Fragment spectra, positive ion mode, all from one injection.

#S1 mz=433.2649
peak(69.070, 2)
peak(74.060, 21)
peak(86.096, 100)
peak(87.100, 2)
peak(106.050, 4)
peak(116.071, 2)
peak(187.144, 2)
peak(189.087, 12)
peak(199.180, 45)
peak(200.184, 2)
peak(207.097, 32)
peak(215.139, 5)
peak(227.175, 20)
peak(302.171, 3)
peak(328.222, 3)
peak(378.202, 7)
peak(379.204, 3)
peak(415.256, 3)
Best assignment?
Ion C19H37N4O7+, likely [M+H]+ of C19H36N4O7; structure open. Class: Polypeptides. (p = 1.00). Eluted at 56 s.
Assigned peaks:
  74.060: C3H8NO+
  86.096: C5H12N+
  189.087: C7H13N2O4+
  199.180: C11H23N2O+
  207.097: C7H15N2O5+
  215.139: C10H19N2O3+
  227.175: C12H23N2O2+

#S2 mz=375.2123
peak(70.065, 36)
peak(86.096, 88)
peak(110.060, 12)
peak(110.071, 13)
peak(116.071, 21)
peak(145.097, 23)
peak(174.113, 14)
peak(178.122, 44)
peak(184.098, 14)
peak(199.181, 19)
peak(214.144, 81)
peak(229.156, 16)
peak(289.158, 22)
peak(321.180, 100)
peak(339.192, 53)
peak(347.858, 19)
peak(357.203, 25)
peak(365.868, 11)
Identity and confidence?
Ion C17H31N2O7+, likely [M+H]+ of C17H30N2O7; structure open. (p = 0.88). Eluted at 85 s.
Assigned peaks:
  70.065: C4H8N+
  86.096: C5H12N+
  110.060: C6H8NO+
  116.071: C5H10NO2+
  145.097: C6H13N2O2+
  174.113: C8H16NO3+
  178.122: C11H16NO+
  184.098: C9H14NO3+
  199.181: C11H23N2O+
  214.144: C11H20NO3+
  229.156: C11H21N2O3+
  321.180: C17H25N2O4+
  339.192: C17H27N2O5+
  357.203: C17H29N2O6+

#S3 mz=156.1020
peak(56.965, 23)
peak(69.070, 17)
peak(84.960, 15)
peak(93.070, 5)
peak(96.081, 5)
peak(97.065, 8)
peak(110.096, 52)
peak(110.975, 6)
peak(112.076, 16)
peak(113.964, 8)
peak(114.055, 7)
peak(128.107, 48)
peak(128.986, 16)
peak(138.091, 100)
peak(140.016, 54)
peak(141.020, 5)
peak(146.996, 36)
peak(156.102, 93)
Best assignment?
Composition C8H14NO2+; not identified further. (p = 0.99). Eluted at 71 s.
Assigned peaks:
  69.070: C5H9+
  93.070: C7H9+
  96.081: C6H10N+
  97.065: C6H9O+
  110.096: C7H12N+
  112.076: C6H10NO+
  114.055: C5H8NO2+
  128.107: C7H14NO+
  138.091: C8H12NO+
  156.102: precursor

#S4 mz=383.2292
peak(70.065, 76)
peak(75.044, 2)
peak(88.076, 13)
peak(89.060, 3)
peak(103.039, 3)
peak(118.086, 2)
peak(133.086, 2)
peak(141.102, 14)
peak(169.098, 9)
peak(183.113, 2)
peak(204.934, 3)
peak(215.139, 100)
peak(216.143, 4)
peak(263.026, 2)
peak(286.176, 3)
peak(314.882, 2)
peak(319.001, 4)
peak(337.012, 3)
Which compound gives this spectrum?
Ion C18H31N4O5+, likely [M+H]+ of C18H30N4O5; structure open. Class: Polypeptides. (p = 0.97). Eluted at 100 s.
Assigned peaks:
  70.065: C4H8N+
  88.076: C4H10NO+
  141.102: C7H13N2O+
  169.098: C8H13N2O2+
  215.139: C10H19N2O3+
Ranked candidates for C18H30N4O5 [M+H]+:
  CC(NC(=O)C1CCCN1)C(=O)N1CCCC1C(=O)NC(C(=O)O)C(C)C (in silico), p=0.21
  not listed, p=0.79

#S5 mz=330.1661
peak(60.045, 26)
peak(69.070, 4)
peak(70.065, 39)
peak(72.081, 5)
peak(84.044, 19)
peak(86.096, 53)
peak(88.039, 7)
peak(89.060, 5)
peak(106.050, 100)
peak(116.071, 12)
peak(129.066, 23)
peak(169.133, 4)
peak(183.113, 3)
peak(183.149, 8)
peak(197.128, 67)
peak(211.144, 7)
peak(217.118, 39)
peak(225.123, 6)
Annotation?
Composition C14H24N3O6+; not identified further. (p = 1.00). Eluted at 58 s.
Assigned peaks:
  60.045: C2H6NO+
  69.070: C5H9+
  70.065: C4H8N+
  72.081: C4H10N+
  84.044: C4H6NO+
  86.096: C5H12N+
  88.039: C3H6NO2+
  89.060: C4H9O2+
  106.050: C3H8NO3+
  116.071: C5H10NO2+
  129.066: C5H9N2O2+
  183.149: C10H19N2O+
  197.128: C10H17N2O2+
  211.144: C11H19N2O2+
  217.118: C9H17N2O4+
  225.123: C11H17N2O3+

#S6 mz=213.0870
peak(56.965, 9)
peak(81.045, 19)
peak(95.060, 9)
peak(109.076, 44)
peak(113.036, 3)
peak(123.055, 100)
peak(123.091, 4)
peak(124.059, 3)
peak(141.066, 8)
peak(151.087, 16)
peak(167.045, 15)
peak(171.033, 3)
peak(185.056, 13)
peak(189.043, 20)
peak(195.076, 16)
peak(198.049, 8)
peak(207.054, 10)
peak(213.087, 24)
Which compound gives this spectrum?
Ion C9H13N2O4+, likely [M+H]+ of C9H12N2O4; structure open. (p = 0.98). Eluted at 106 s.
Assigned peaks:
  81.045: C4H5N2+
  95.060: C5H7N2+
  109.076: C6H9N2+
  123.055: C6H7N2O+
  123.091: C7H11N2+
  141.066: C6H9N2O2+
  151.087: C8H11N2O+
  167.045: C7H7N2O3+
  185.056: C7H9N2O4+
  195.076: C9H11N2O3+
  213.087: precursor

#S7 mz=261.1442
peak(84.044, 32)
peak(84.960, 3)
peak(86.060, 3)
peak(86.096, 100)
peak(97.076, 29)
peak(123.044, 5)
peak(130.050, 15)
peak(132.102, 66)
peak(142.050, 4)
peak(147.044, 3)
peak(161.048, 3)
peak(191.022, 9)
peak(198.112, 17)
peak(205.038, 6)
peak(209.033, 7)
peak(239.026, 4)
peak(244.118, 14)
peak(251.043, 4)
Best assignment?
Ion C11H21N2O5+, likely [M+H]+ of C11H20N2O5; structure open. Class: Carboxylic acids and derivatives. (p = 0.92). Eluted at 60 s.
Assigned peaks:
  84.044: C4H6NO+
  86.096: C5H12N+
  97.076: C5H9N2+
  123.044: C7H7O2+
  130.050: C5H8NO3+
  132.102: C6H14NO2+
  142.050: C6H8NO3+
  198.112: C10H16NO3+
  244.118: C11H18NO5+
Ranked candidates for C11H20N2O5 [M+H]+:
  gamma-Glutamylleucine, CC(C)CC(NC(=O)CCC(N)C(=O)O)C(=O)O, p=0.19
  gamma-Glu-Ile, CCC(C)C(NC(=O)CCC(N)C(=O)O)C(=O)O, p=0.11
  Glu-Leu, CC(C)CC(NC(=O)C(N)CCC(=O)O)C(=O)O, p=0.09
  not listed, p=0.61

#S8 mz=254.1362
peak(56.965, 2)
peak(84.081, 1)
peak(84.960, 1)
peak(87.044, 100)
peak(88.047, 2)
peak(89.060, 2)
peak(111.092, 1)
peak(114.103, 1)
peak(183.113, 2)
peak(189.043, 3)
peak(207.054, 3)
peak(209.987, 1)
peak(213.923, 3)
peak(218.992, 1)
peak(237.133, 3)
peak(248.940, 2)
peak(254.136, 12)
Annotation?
Composition C11H21NNaO4+; not identified further. This ion alone may not settle the call. (p = 0.97). Eluted at 111 s.
Assigned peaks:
  87.044: C4H7O2+
  254.136: precursor

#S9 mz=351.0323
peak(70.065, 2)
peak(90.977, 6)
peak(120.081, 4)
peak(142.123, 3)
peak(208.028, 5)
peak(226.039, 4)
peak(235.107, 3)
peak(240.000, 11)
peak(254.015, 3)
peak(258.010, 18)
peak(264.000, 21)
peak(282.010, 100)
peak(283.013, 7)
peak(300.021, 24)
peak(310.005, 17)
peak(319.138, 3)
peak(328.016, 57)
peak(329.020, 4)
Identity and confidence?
No confident match or formula. Eluted at 67 s.

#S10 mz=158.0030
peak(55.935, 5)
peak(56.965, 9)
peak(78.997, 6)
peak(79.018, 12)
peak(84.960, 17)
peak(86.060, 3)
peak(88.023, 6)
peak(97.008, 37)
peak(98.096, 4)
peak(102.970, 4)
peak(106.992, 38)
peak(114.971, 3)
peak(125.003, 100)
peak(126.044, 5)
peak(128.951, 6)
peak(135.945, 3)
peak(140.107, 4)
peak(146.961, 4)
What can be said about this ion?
No confident match or formula. Eluted at 110 s.

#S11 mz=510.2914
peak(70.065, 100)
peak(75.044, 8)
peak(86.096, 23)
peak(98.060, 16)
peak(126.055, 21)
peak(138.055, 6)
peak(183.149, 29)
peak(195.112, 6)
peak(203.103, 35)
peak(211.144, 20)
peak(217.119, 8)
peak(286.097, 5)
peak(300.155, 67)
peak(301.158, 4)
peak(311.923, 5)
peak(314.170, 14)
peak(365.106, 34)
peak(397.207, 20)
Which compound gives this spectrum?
Ion C24H40N5O7+, likely [M+H]+ of C24H39N5O7; structure open. Class: Polypeptides. (p = 0.92). Eluted at 73 s.
Assigned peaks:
  70.065: C4H8N+
  75.044: C3H7O2+
  86.096: C5H12N+
  98.060: C5H8NO+
  126.055: C6H8NO2+
  138.055: C7H8NO2+
  183.149: C10H19N2O+
  195.112: C10H15N2O2+
  203.103: C8H15N2O4+
  211.144: C11H19N2O2+
  217.119: C9H17N2O4+
  300.155: C13H22N3O5+
  314.170: C14H24N3O5+
  397.207: C18H29N4O6+

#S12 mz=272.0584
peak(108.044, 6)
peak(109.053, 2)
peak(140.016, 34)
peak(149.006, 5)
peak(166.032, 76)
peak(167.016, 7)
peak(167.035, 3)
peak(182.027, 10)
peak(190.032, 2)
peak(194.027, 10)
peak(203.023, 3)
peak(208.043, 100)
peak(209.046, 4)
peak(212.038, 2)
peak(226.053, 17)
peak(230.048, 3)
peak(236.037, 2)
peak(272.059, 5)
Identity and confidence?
Ion C11H14NO5S+, likely [M+H]+ of C11H13NO5S; structure open. (p = 0.99). Eluted at 65 s.
Assigned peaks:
  108.044: C6H6NO+
  140.016: C6H6NOS+
  149.006: C8H5OS+
  166.032: C8H8NOS+
  167.016: C8H7O2S+
  182.027: C8H8NO2S+
  194.027: C9H8NO2S+
  208.043: C10H10NO2S+
  226.053: C10H12NO3S+
  272.059: precursor
Ranked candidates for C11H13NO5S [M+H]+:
  CC(=O)Nc1ccc(O)c(SCC(O)C(=O)O)c1 (in silico), p=0.22
  not listed, p=0.78

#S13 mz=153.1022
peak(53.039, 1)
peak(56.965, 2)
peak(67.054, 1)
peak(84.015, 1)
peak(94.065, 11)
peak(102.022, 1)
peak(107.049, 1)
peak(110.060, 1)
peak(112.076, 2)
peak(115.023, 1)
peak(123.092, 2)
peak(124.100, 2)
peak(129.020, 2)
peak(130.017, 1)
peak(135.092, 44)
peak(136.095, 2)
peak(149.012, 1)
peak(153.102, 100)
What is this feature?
Ion C8H13N2O+, likely [M+H]+ of C8H12N2O; structure open. (p = 0.93). Eluted at 59 s.
Assigned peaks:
  94.065: C6H8N+
  112.076: C6H10NO+
  123.092: C7H11N2+
  135.092: C8H11N2+
  153.102: precursor
Ranked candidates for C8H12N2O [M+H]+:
  (3,5,6-trimethylpyrazin-2-yl)methanol, Cc1nc(C)c(CO)nc1C, p=0.41
  (2,4,6-trimethylpyrimidin-5-yl)methanol, Cc1nc(C)c(CO)c(C)n1, p=0.09
  not listed, p=0.50

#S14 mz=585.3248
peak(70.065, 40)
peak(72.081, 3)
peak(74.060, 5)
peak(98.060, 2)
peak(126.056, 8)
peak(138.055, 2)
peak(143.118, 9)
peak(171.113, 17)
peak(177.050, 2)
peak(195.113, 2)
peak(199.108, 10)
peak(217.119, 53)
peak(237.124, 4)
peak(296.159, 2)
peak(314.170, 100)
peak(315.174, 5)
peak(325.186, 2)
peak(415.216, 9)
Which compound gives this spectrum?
Ion C26H45N6O9+, likely [M+H]+ of C26H44N6O9; structure open. Class: Polypeptides. (p = 0.99). Eluted at 103 s.
Assigned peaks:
  70.065: C4H8N+
  74.060: C3H8NO+
  126.056: C6H8NO2+
  143.118: C7H15N2O+
  171.113: C8H15N2O2+
  199.108: C9H15N2O3+
  237.124: C12H17N2O3+
  314.170: C14H24N3O5+
  415.216: C13H31N6O9+

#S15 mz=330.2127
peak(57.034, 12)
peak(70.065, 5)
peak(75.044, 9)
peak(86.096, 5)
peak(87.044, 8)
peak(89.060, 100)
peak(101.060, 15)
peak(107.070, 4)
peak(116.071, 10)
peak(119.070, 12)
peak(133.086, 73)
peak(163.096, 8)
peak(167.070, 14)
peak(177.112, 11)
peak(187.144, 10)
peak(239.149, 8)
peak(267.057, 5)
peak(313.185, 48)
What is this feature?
Ion C13H32NO8+, likely [M+NH4]+ of C13H28O8; structure open. (p = 0.94). Eluted at 72 s.
Assigned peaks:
  57.034: C3H5O+
  75.044: C3H7O2+
  87.044: C4H7O2+
  89.060: C4H9O2+
  101.060: C5H9O2+
  107.070: C4H11O3+
  119.070: C5H11O3+
  163.096: C7H15O4+
  167.070: C9H11O3+
  177.112: C8H17O4+
  239.149: C10H23O6+
  313.185: C13H29O8+
Ranked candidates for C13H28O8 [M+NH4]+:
  OCCOCCOCCOCC(O)COCCOCCO (in silico), p=0.07
  OCCOCCOCCOCCOCC(O)COCCO (in silico), p=0.04
  pentaerythritol ethoxylate (3/4 EO/OH), OCCOCC(COCCO)(COCCO)COCCO, p=0.03
  not listed, p=0.86

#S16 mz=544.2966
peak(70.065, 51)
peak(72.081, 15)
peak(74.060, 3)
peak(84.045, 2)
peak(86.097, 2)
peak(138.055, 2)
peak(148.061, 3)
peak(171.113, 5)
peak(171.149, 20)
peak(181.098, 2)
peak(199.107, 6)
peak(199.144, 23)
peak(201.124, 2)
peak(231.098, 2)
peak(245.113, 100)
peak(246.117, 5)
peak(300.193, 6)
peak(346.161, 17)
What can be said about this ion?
Ion C24H42N5O9+, likely [M+H]+ of C24H41N5O9; structure open. Class: Polypeptides. (p = 1.00). Eluted at 73 s.
Assigned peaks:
  70.065: C4H8N+
  72.081: C4H10N+
  171.113: C8H15N2O2+
  171.149: C9H19N2O+
  199.107: C9H15N2O3+
  199.144: C10H19N2O2+
  245.113: C10H17N2O5+
  346.161: C14H24N3O7+
Ranked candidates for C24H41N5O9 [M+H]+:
  CC(C)C(N)C(=O)NC(C(=O)NC(C(=O)N1CCCC1C(=O)NC(CCC(=O)O)C(=O)O)C(C)O)C(C)C (in silico), p=0.16
  not listed, p=0.84

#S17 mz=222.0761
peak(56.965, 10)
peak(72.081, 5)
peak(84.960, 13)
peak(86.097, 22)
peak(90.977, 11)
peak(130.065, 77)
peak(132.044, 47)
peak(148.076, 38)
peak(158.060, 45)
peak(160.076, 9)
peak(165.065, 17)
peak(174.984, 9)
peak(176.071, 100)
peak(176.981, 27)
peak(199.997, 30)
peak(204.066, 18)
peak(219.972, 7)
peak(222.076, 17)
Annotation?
Ion C11H12NO4+, likely [M+H]+ of C11H11NO4; structure open. (p = 0.98). Eluted at 82 s.
Assigned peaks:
  130.065: C9H8N+
  132.044: C8H6NO+
  148.076: C9H10NO+
  158.060: C10H8NO+
  160.076: C10H10NO+
  176.071: C10H10NO2+
  204.066: C11H10NO3+
  222.076: precursor

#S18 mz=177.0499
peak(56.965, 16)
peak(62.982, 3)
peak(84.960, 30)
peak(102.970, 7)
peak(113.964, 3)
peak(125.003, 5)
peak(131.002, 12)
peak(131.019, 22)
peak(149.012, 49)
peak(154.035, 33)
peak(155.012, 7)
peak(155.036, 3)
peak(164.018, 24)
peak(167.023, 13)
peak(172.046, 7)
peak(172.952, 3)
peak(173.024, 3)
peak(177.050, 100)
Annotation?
Not annotated. Eluted at 105 s.

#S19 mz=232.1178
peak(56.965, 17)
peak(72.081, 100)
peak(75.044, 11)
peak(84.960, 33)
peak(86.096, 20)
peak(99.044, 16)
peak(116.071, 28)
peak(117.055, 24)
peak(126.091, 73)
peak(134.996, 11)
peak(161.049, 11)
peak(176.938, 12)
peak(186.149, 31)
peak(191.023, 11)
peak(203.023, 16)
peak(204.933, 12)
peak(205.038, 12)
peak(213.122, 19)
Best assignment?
Ion C10H18NO5+, likely [M+H]+ of C10H17NO5; structure open. Class: Carboxylic acids and derivatives. (p = 0.94). Eluted at 64 s.
Assigned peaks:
  72.081: C4H10N+
  75.044: C3H7O2+
  86.096: C5H12N+
  99.044: C5H7O2+
  116.071: C5H10NO2+
  117.055: C5H9O3+
  126.091: C7H12NO+

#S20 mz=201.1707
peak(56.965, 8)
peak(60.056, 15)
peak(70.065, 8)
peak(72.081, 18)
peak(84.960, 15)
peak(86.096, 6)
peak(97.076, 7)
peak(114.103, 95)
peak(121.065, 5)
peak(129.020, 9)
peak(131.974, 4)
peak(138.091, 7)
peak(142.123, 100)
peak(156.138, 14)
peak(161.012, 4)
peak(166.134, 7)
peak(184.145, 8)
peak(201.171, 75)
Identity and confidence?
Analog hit: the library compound | CC(O)CNCCc1c[nH]cn1 | [M+NH4]+ | delta +14.0157 | +CH2. Likely C9H17N3O, observed as [M+NH4]+. The scaffold is a hypothesis. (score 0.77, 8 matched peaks). Eluted at 59 s.
Assigned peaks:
  70.065: C4H8N+
  72.081: C4H10N+
  86.096: C5H12N+
  97.076: C5H9N2+
  114.103: C5H12N3+
  142.123: C8H16NO+
  166.134: C9H16N3+
  184.145: C9H18N3O+
  201.171: precursor

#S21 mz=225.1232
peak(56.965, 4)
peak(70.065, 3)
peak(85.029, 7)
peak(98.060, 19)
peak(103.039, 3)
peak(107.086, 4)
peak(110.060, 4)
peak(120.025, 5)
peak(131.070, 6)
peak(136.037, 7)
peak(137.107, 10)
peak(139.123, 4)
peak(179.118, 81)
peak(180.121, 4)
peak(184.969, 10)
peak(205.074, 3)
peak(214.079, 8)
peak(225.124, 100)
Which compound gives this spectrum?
Composition C11H17N2O3+; not identified further. (p = 0.93). Eluted at 96 s.
Assigned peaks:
  70.065: C4H8N+
  85.029: C4H5O2+
  98.060: C5H8NO+
  103.039: C4H7O3+
  107.086: C8H11+
  110.060: C6H8NO+
  131.070: C6H11O3+
  137.107: C8H13N2+
  139.123: C8H15N2+
  179.118: C10H15N2O+
  225.124: precursor

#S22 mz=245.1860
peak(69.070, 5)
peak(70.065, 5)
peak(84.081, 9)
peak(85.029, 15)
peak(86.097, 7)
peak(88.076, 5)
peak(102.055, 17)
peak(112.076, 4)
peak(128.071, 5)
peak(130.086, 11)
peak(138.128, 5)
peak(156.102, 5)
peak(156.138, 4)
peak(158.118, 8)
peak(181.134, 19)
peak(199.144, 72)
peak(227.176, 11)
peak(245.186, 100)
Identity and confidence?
Composition C12H25N2O3+; not identified further. (p = 0.99). Eluted at 76 s.
Assigned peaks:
  69.070: C5H9+
  70.065: C4H8N+
  84.081: C5H10N+
  85.029: C4H5O2+
  86.097: C5H12N+
  88.076: C4H10NO+
  102.055: C4H8NO2+
  112.076: C6H10NO+
  128.071: C6H10NO2+
  130.086: C6H12NO2+
  138.128: C9H16N+
  156.102: C8H14NO2+
  156.138: C9H18NO+
  158.118: C8H16NO2+
  181.134: C10H17N2O+
  199.144: C10H19N2O2+
  227.176: C12H23N2O2+
  245.186: precursor

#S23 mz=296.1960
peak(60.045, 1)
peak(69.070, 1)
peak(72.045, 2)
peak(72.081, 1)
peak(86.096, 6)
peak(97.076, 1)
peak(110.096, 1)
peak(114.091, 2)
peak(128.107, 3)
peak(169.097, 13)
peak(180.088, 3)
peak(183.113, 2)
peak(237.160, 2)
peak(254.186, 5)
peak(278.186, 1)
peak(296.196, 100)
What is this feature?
Ion C15H26N3O3+, likely [M+H]+ of C15H25N3O3; structure open. (p = 0.79). Eluted at 57 s.
Assigned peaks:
  60.045: C2H6NO+
  69.070: C5H9+
  72.045: C3H6NO+
  72.081: C4H10N+
  86.096: C5H12N+
  97.076: C5H9N2+
  110.096: C7H12N+
  114.091: C6H12NO+
  128.107: C7H14NO+
  169.097: C8H13N2O2+
  183.113: C9H15N2O2+
  237.160: C13H21N2O2+
  254.186: C13H24N3O2+
  278.186: C15H24N3O2+
  296.196: precursor

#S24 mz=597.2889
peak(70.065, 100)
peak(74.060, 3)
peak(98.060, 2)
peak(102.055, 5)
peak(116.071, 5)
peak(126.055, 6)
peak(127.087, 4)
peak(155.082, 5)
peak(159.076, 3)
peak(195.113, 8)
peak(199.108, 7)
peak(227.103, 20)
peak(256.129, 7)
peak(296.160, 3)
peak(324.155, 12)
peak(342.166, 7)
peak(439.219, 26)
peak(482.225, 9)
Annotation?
Ion C26H41N6O10+, likely [M+H]+ of C26H40N6O10; structure open. (p = 0.98). Eluted at 112 s.
Assigned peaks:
  70.065: C4H8N+
  102.055: C4H8NO2+
  116.071: C5H10NO2+
  126.055: C6H8NO2+
  155.082: C7H11N2O2+
  195.113: C10H15N2O2+
  199.108: C9H15N2O3+
  227.103: C10H15N2O4+
  256.129: C11H18N3O4+
  324.155: C15H22N3O5+
  342.166: C15H24N3O6+
  439.219: C20H31N4O7+
  482.225: C21H32N5O8+

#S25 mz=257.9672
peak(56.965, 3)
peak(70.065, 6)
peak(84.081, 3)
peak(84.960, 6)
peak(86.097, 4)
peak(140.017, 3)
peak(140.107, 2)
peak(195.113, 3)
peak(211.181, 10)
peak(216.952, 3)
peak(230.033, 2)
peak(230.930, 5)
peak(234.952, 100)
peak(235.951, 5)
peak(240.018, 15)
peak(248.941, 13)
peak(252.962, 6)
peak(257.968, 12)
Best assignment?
Unassigned. Eluted at 71 s.

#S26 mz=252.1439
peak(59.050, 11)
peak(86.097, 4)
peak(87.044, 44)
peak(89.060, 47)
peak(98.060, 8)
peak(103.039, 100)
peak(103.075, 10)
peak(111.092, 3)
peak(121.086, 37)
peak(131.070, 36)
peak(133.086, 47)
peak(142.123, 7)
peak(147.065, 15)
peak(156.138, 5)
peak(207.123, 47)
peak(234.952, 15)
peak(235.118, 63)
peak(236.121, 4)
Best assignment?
Composition C10H22NO6+; not identified further. (p = 0.98). Eluted at 86 s.
Assigned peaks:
  59.050: C3H7O+
  87.044: C4H7O2+
  89.060: C4H9O2+
  103.039: C4H7O3+
  103.075: C5H11O2+
  121.086: C5H13O3+
  131.070: C6H11O3+
  147.065: C6H11O4+
  156.138: C9H18NO+
  207.123: C9H19O5+
  235.118: C10H19O6+

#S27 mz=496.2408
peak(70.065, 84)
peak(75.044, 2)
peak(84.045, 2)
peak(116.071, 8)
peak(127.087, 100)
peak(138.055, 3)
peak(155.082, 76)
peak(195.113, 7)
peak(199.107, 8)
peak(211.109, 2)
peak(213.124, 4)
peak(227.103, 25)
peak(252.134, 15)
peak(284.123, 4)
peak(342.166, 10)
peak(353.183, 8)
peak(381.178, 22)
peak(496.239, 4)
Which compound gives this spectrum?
Ion C22H34N5O8+, likely [M+H]+ of C22H33N5O8; structure open. Class: Polypeptides. (p = 0.96). Eluted at 75 s.
Assigned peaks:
  70.065: C4H8N+
  116.071: C5H10NO2+
  127.087: C6H11N2O+
  155.082: C7H11N2O2+
  195.113: C10H15N2O2+
  199.107: C9H15N2O3+
  227.103: C10H15N2O4+
  252.134: C12H18N3O3+
  284.123: C12H18N3O5+
  342.166: C15H24N3O6+
  496.239: precursor
Ranked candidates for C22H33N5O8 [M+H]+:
  NCC(=O)N1CCCC1C(=O)N1CCCC1C(=O)NC(CCC(=O)O)C(=O)N1CCCC1C(=O)O (in silico), p=0.20
  not listed, p=0.80

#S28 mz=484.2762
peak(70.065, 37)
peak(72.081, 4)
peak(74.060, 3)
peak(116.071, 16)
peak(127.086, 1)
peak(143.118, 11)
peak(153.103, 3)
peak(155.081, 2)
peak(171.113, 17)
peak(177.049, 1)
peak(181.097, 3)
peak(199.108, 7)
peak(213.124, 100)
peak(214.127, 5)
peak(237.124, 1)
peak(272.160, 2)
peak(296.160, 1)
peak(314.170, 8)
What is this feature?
Ion C22H38N5O7+, likely [M+H]+ of C22H37N5O7; structure open. Class: Polypeptides. (p = 1.00). Eluted at 98 s.
Assigned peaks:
  70.065: C4H8N+
  116.071: C5H10NO2+
  143.118: C7H15N2O+
  171.113: C8H15N2O2+
  199.108: C9H15N2O3+
  213.124: C10H17N2O3+
  314.170: C14H24N3O5+
Ranked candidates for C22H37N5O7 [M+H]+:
  CC(N)C(=O)NC(C(=O)NC(C(=O)N1CCCC1C(=O)N1CCCC1C(=O)O)C(C)O)C(C)C (in silico), p=0.16
  not listed, p=0.84

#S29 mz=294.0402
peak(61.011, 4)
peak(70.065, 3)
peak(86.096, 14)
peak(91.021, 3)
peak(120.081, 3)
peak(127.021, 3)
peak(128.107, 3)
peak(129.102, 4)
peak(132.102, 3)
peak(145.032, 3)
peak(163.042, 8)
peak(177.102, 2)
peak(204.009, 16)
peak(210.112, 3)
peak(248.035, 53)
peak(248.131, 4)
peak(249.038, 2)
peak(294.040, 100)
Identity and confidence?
Ion C11H13NNaO5S+, likely [M+Na]+ of C11H13NO5S; structure open. This ion alone may not settle the call. (p = 0.93). Eluted at 66 s.
Assigned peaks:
  61.011: C2H5S+
  70.065: C4H8N+
  91.021: C3H7OS+
  120.081: C8H10N+
  127.021: C6H7OS+
  145.032: C6H9O2S+
  163.042: C6H11O3S+
  204.009: C8H7NNaO2S+
  248.035: C10H11NNaO3S+
  294.040: precursor

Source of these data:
Source: Homo sapiens
Acquired on: Q Exactive
Study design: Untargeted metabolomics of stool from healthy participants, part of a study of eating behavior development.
Extract: ethanol-water (9:1)
Clinical group: healthy
Material: stool
Method: C18 RP-UHPLC, Q Exactive, positive mode
Data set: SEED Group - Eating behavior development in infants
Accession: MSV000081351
